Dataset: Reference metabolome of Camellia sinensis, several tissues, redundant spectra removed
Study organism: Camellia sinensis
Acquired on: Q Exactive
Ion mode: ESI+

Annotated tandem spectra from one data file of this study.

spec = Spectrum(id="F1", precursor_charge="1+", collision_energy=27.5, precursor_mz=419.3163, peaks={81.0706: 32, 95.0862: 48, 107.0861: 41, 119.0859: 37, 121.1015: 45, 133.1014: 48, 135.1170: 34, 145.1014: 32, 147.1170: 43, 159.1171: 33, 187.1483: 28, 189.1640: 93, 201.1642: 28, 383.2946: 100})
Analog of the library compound (CC(=O)OC(C)(C)C1CCC(C)(C2CCC3(C)C2CCC2C4(C)CCC(O)C(C)(C)C4CCC23C)O1); mass difference -84.0939, -C6H12. Ion C26H43O4+, neutral C26H42O4. The formula is firmer than the structure.
Annotated peaks: 81.0706: C6H9+; 95.0862: C7H11+; 107.0861: C8H11+; 119.0859: C9H11+; 121.1015: C9H13+; 133.1014: C10H13+; 135.1170: C10H15+; 145.1014: C11H13+; 147.1170: C11H15+; 159.1171: C12H15+; 187.1483: C14H19+; 189.1640: C14H21+; 201.1642: C15H21+; 383.2946: C26H39O2+ (2 H2O lost)

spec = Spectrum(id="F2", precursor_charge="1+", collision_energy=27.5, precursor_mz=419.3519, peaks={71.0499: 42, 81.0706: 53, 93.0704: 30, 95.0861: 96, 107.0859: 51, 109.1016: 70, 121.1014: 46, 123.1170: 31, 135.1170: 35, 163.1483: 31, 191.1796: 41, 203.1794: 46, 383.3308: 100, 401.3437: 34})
Level 3: related to the [M+H]+ ion of Panaxadiol, CC1(C)CCCC(C)(C2CCC3(C)C2C(O)CC2C4(C)CCC(O)C(C)(C)C4CCC23C)O1, with -C3H6 (-42.0470 Da). Ion C27H47O3+, neutral C27H46O3. The scaffold is a hypothesis.
Annotated peaks: 71.0499: C4H7O+; 81.0706: C6H9+; 93.0704: C7H9+; 95.0861: C7H11+; 107.0859: C8H11+; 109.1016: C8H13+; 121.1014: C9H13+; 123.1170: C9H15+; 135.1170: C10H15+; 163.1483: C12H19+; 191.1796: C14H23+; 203.1794: C15H23+; 383.3308: C27H43O+ (2 H2O lost); 401.3437: C27H45O2+ (H2O lost)

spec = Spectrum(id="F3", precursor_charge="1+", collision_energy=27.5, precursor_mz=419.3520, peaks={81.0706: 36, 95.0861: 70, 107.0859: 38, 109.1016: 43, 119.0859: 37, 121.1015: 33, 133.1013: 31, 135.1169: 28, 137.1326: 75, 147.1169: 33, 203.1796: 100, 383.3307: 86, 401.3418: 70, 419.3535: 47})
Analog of Panaxadiol (CC1(C)CCCC(C)(C2CCC3(C)C2C(O)CC2C4(C)CCC(O)C(C)(C)C4CCC23C)O1); mass difference -42.0470, -C3H6. Ion C27H47O3+, neutral C27H46O3. Treat the relationship as a lead only.
Annotated peaks: 81.0706: C6H9+; 95.0861: C7H11+; 107.0859: C8H11+; 109.1016: C8H13+; 119.0859: C9H11+; 121.1015: C9H13+; 133.1013: C10H13+; 135.1169: C10H15+; 137.1326: C10H17+; 147.1169: C11H15+; 203.1796: C15H23+; 383.3307: C27H43O+ (2 H2O lost); 401.3418: C27H45O2+ (H2O lost); 419.3535: C27H47O3+ precursor

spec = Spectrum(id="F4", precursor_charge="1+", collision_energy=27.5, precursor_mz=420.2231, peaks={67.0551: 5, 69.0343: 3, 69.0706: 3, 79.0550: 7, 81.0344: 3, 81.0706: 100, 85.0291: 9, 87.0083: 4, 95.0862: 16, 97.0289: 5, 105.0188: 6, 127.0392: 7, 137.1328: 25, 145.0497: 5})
Ion C19H34NO9+, likely [M+NH4]+ of C19H30O9; structure open. Confidence 0.99.
Annotated peaks: 67.0551: C5H7+; 79.0550: C6H7+; 81.0706: C6H9+; 85.0291: C4H5O2+; 87.0083: C3H3O3+; 95.0862: C7H11+; 97.0289: C5H5O2+; 105.0188: C3H5O4+; 127.0392: C6H7O3+; 137.1328: C10H17+; 145.0497: C6H9O4+
Ranked candidates for C19H30O9 [M+NH4]+: CC(C)=CCCC(C)=CCOC1OC(COC(=O)CC(=O)O)C(O)C(O)C1O: 0.20; C=CC(C)(CCC=C(C)C)OC1OC(COC(=O)CC(=O)O)C(O)C(O)C1O: 0.16; not listed: 0.64

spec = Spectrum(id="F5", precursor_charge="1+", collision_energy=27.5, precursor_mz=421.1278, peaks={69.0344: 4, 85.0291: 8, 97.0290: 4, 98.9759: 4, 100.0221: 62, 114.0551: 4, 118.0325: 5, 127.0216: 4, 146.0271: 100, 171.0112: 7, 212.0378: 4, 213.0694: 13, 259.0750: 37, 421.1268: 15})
Best formula C16H24N2O9S as [M+H]+; not identified further.
Annotated peaks: 69.0344: C4H5O+; 85.0291: C4H5O2+; 97.0290: C5H5O2+; 100.0221: C4H6NS+; 114.0551: C5H8NO2+; 118.0325: C4H8NOS+; 146.0271: C5H8NO2S+; 171.0112: C7H7O3S+; 212.0378: C9H10NO3S+; 213.0694: C9H13N2O2S+; 259.0750: C10H15N2O4S+; 421.1268: C16H25N2O9S+ precursor

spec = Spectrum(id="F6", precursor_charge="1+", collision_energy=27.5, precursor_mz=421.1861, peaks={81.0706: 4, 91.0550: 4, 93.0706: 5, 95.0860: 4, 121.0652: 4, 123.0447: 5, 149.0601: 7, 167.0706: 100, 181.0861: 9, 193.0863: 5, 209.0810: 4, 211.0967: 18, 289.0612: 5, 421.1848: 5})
The ion is C22H29O8+. Confidence 1.00.
Annotated peaks: 81.0706: C6H9+; 93.0706: C7H9+; 121.0652: C8H9O+; 123.0447: C7H7O2+; 149.0601: C9H9O2+; 167.0706: C9H11O3+; 181.0861: C10H13O3+; 193.0863: C11H13O3+; 209.0810: C11H13O4+; 211.0967: C11H15O4+; 421.1848: C22H29O8+ precursor

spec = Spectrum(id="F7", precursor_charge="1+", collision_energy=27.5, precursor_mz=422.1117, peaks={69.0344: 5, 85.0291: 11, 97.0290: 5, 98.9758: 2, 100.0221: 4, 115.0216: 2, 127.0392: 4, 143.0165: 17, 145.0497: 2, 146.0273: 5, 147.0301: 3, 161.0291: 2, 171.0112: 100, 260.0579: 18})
The ion is C16H24NO10S+. Confidence 0.98.
Annotated peaks: 69.0344: C4H5O+; 85.0291: C4H5O2+; 97.0290: C5H5O2+; 143.0165: C6H7O2S+; 146.0273: C5H8NO2S+; 171.0112: C7H7O3S+

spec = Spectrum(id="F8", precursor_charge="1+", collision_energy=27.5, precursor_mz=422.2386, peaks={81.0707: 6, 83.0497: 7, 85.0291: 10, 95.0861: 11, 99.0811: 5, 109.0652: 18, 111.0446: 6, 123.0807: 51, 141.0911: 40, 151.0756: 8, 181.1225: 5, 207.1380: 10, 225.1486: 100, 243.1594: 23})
Ion C19H36NO9+, likely [M+NH4]+ of C19H32O9; structure open. Confidence 0.93.
Annotated peaks: 81.0707: C6H9+; 83.0497: C5H7O+; 85.0291: C4H5O2+; 95.0861: C7H11+; 99.0811: C6H11O+; 109.0652: C7H9O+; 111.0446: C6H7O2+; 123.0807: C8H11O+; 141.0911: C8H13O2+; 151.0756: C9H11O2+; 181.1225: C11H17O2+; 207.1380: C13H19O2+; 225.1486: C13H21O3+; 243.1594: C13H23O4+
